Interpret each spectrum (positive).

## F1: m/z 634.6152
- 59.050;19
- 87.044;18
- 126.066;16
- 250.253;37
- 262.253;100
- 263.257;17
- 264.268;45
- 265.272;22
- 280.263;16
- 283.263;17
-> [M+H]+ of Cer 41:2;O2, C41H79NO3 (rule-based lipid annotation). Elutes at 6.1 min.
Peak formulas, by exact mass: 59.050 = C3H7O+; 87.044 = C4H7O2+; 250.253 = C17H32N+; 262.253 = C18H32N+; 264.268 = C18H34N+; 280.263 = C18H34NO+; 283.263 = C18H35O2+

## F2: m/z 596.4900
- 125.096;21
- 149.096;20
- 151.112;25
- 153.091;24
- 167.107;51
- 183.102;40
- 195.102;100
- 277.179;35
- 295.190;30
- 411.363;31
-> Likely formula C35H62O6 ([M+NH4]+, ion C35H66NO6+). Confidence 0.95. Elutes at 6.1 min.
Peak formulas, by exact mass: 125.096 = C8H13O+; 149.096 = C10H13O+; 151.112 = C10H15O+; 153.091 = C9H13O2+; 167.107 = C10H15O2+; 183.102 = C10H15O3+; 195.102 = C11H15O3+; 277.179 = C17H25O3+; 295.190 = C17H27O4+

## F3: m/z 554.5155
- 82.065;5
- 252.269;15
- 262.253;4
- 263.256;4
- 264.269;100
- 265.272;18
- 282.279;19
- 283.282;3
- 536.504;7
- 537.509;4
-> Likely formula C34H67NO4 ([M+H]+, ion C34H68NO4+). Confidence 0.96. Elutes at 6.2 min.
Peak formulas, by exact mass: 82.065 = C5H8N+; 252.269 = C17H34N+; 264.269 = C18H34N+; 282.279 = C18H36NO+; 536.504 = C34H66NO3+ loss of H2O

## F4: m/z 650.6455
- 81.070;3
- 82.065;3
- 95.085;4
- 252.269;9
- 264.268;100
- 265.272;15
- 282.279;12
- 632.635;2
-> ceramide; Cer 18:1;O2/24:0; C42H83NO3; [M+H]+. Elutes at 6.2 min.
Peak formulas, by exact mass: 252.269 = C17H34N+; 264.268 = C18H34N+; 282.279 = C18H36NO+

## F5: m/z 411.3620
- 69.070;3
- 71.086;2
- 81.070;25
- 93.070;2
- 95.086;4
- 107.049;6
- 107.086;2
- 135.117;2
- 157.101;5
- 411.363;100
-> Ion formula C29H47O+; adduct and structure open. Likely class: Steroids and steroid derivatives. Confidence 1.00. Elutes at 6.2 min.
Peak formulas, by exact mass: 69.070 = C5H9+; 71.086 = C5H11+; 81.070 = C6H9+; 93.070 = C7H9+; 95.086 = C7H11+; 107.049 = C7H7O+; 107.086 = C8H11+; 135.117 = C10H15+; 157.101 = C12H13+; 411.363 = C29H47O+ (precursor)

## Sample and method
Source: Homo sapiens
Acquired on: Q Exactive
Study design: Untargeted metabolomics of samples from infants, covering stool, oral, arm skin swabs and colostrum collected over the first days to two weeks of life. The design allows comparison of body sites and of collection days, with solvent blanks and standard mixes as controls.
Time: day 3
Material: feces
Method: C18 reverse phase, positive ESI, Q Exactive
Extract: ethanol-water (9:1)
